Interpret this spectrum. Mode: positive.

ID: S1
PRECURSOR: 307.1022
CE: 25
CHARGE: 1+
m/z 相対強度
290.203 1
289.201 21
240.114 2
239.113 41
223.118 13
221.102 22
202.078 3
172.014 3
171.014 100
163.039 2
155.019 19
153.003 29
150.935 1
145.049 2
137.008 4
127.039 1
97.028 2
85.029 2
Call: The ion is C12H19O9+. Another ion of the same compound would help confirm this. Elutes at 1.9 min.
Peak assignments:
153.003: C3H5O7+
155.019: C3H7O7+
171.014: C3H7O8+
221.102: C9H17O6+ (C3H2O3 lost)
223.118: C9H19O6+ (C3O3 lost)

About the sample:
Source: Homo sapiens
MS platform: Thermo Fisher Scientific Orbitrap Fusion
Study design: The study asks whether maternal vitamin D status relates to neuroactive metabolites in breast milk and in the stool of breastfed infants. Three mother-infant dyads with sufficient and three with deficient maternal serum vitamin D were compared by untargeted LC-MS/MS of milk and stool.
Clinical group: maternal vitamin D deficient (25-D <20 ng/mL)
Material: breast milk
Extract: methanol
Sample metadata: chromatography: Reversed phase; Phenomenex Luna C18 (100 mm x 1 mm, 3-micron, 100 angstrom Pore); vitamin d status: Low
Project: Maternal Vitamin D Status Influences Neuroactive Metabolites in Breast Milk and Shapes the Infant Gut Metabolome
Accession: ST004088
